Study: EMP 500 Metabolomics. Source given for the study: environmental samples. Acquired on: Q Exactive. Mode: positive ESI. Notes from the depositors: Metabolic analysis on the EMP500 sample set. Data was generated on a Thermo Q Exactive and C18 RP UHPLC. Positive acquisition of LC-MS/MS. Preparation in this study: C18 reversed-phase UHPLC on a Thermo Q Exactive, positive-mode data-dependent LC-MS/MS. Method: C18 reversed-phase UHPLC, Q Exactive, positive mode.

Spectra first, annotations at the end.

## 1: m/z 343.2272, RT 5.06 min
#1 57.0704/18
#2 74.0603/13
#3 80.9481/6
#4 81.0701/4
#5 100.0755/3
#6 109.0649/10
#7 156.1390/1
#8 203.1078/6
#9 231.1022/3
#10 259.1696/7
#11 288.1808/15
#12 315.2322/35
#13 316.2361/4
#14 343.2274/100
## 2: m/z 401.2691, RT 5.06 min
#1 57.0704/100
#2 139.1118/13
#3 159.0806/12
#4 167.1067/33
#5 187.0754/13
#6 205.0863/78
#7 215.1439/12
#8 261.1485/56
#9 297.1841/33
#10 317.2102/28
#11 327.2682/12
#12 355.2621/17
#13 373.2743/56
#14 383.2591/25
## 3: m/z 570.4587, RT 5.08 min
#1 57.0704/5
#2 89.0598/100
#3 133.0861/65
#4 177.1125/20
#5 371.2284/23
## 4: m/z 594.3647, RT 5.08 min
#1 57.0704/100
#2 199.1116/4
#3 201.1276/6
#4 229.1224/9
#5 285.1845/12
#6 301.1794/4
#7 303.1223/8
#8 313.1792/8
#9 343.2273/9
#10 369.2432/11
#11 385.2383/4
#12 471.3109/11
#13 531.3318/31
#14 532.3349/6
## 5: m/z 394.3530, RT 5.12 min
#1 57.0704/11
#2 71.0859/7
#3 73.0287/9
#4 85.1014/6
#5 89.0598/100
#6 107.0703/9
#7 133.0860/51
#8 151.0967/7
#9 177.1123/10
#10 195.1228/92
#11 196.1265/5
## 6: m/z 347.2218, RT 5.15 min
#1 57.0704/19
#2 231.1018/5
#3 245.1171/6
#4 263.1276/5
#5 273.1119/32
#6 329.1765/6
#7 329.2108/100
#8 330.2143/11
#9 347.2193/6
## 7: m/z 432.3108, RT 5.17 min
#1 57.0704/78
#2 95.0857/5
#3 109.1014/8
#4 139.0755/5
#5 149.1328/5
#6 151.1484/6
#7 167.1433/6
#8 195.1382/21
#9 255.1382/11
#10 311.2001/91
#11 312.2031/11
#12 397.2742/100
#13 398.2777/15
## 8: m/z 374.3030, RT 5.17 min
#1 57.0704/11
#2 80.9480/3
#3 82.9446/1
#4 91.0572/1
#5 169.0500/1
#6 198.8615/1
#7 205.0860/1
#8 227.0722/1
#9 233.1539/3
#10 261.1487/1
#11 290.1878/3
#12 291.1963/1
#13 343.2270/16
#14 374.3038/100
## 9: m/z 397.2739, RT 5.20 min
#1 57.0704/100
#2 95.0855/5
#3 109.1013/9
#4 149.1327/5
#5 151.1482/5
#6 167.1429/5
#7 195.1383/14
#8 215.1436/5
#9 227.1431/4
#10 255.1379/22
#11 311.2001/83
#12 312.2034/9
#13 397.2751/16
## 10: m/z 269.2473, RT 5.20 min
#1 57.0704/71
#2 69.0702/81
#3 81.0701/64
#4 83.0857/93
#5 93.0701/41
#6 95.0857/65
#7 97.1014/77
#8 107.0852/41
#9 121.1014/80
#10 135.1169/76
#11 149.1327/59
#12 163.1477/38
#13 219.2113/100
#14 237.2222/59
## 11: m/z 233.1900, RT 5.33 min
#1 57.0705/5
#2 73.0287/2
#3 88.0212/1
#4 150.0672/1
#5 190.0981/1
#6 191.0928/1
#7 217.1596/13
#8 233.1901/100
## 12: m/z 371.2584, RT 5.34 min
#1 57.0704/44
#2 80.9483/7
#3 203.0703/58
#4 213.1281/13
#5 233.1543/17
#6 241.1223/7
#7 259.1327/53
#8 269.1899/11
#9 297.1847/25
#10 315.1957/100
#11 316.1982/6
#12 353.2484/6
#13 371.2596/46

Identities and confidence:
1 (343.2272): The ion is C22H31O3+.
Assigned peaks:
57.0704: C4H9+
81.0701: C6H9+
109.0649: C7H9O+
203.1078: C13H15O2+
231.1022: C14H15O3+
259.1696: C17H23O2+ loss of C5H8O
315.2322: C21H31O2+ loss of CO
343.2274: C22H31O3+ precursor
2 (401.2691): The ion is C25H37O4+.
Assigned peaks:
57.0704: C4H9+
139.1118: C9H15O+
159.0806: C11H11O+
167.1067: C10H15O2+
187.0754: C12H11O2+
205.0863: C12H13O3+
215.1439: C15H19O+
261.1485: C16H21O3+
297.1841: C20H25O2+
317.2102: C20H29O3+ loss of C5H8O
327.2682: C23H35O+ loss of C2H2O3
355.2621: C24H35O2+ loss of CH2O2
373.2743: C24H37O3+ loss of CO
383.2591: C25H35O3+ loss of H2O
3 (570.4587): Ion C29H64NO9+, likely [M+NH4]+ of C29H60O9; structure open. Class: Organooxygen compounds.
Assigned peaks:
57.0704: C4H9+
89.0598: C4H9O2+
133.0861: C6H13O3+
177.1125: C8H17O4+
371.2284: C16H35O9+
Chance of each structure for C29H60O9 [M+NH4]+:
26% CCCCCCCCCCCC(C)OCCOCCOCCOCCOCCOCCOCCOCCO
14% CCCCCCCCCCCCCOCCOCCOCCOCCOCCOCCOCCOCCO
4% CCCCCCCCCCC(CC)OCCOCCOCCOCCOCCOCCOCCOCCO (in silico)
3% CCCCCCC(CCCCCC)OCCOCCOCCOCCOCCOCCOCCOCCO (in silico)
53% not listed
4 (594.3647): Ion C32H52NO9+, likely [M+NH4]+ of C32H48O9; structure open.
Assigned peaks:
57.0704: C4H9+
199.1116: C14H15O+
201.1276: C14H17O+
229.1224: C15H17O2+
285.1845: C19H25O2+
301.1794: C19H25O3+
303.1223: C17H19O5+
313.1792: C20H25O3+
343.2273: C22H31O3+
369.2432: C24H33O3+
385.2383: C24H33O4+
471.3109: C29H43O5+
531.3318: C31H47O7+ loss of CH5NO2
5 (394.3530): Ion C21H48NO5+, likely [M+NH4]+ of C21H44O5; structure open. Class: Organooxygen compounds.
Assigned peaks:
57.0704: C4H9+
71.0859: C5H11+
73.0287: C3H5O2+
85.1014: C6H13+
107.0703: C4H11O3+
151.0967: C6H15O4+
195.1228: C8H19O5+
Chance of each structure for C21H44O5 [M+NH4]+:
30% 2-[2-[2-(2-tridecoxyethoxy)ethoxy]ethoxy]ethanol, CCCCCCCCCCCCCOCCOCCOCCOCCO
5% 2-[2-[2-[2-(11-methyldodecoxy)ethoxy]ethoxy]ethoxy]ethanol, CC(C)CCCCCCCCCCOCCOCCOCCOCCO
65% not listed
6 (347.2218): The ion is C21H31O4+.
Assigned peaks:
57.0704: C4H9+
231.1018: C14H15O3+
245.1171: C15H17O3+
263.1276: C15H19O4+ loss of C6H12
329.2108: C21H29O3+ loss of H2O
347.2193: C21H31O4+ precursor
7 (432.3108): Ion C26H42NO4+, likely [M+NH4]+ of C26H38O4; structure open.
Assigned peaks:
57.0704: C4H9+
95.0857: C7H11+
109.1014: C8H13+
139.0755: C8H11O2+
149.1328: C11H17+
151.1484: C11H19+
167.1433: C11H19O+
195.1382: C12H19O2+
397.2742: C26H37O3+ loss of H2O + NH3
8 (374.3030): No confident match or formula.
9 (397.2739): The ion is C26H37O3+.
Assigned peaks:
57.0704: C4H9+
95.0855: C7H11+
109.1013: C8H13+
149.1327: C11H17+
151.1482: C11H19+
167.1429: C11H19O+
195.1383: C12H19O2+
215.1436: C15H19O+
227.1431: C16H19O+
255.1379: C17H19O2+
311.2001: C21H27O2+ loss of C5H10O
397.2751: C26H37O3+ precursor
10 (269.2473): The ion is C17H33O2+. Class: Fatty Acyls.
Assigned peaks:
57.0704: C4H9+
69.0702: C5H9+
81.0701: C6H9+
83.0857: C6H11+
93.0701: C7H9+
95.0857: C7H11+
97.1014: C7H13+
107.0852: C8H11+
121.1014: C9H13+
135.1169: C10H15+
219.2113: C16H27+ loss of CH6O2
237.2222: C16H29O+ loss of CH4O
Chance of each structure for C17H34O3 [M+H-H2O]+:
7% methyl 7-hydroxyhexadecanoate, CCCCCCCCCC(O)CCCCCC(=O)OC
7% methyl 10-hydroxyhexadecanoate, CCCCCCC(O)CCCCCCCCC(=O)OC
6% methyl 8-hydroxyhexadecanoate, CCCCCCCCC(O)CCCCCCC(=O)OC
5% methyl 6-hydroxyhexadecanoate, CCCCCCCCCCC(O)CCCCC(=O)OC
3% methyl 9-hydroxyhexadecanoate, CCCCCCCC(O)CCCCCCCC(=O)OC
72% not listed
11 (233.1900): The ion is C16H25O+.
Assigned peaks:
57.0705: C4H9+
217.1596: C15H21O+ loss of CH4
233.1901: C16H25O+ precursor
Chance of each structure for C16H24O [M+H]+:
10% 1-(3,5-ditert-butylphenyl)ethanone, CC(=O)c1cc(C(C)(C)C)cc(C(C)(C)C)c1
90% not listed
12 (371.2584): The ion is C24H35O3+.
Assigned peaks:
57.0704: C4H9+
203.0703: C12H11O3+
213.1281: C15H17O+
233.1543: C15H21O2+
241.1223: C16H17O2+
259.1327: C16H19O3+
269.1899: C19H25O+
297.1847: C20H25O2+ loss of C4H10O
315.1957: C20H27O3+ loss of C4H8
353.2484: C24H33O2+ loss of H2O
371.2596: C24H35O3+ precursor
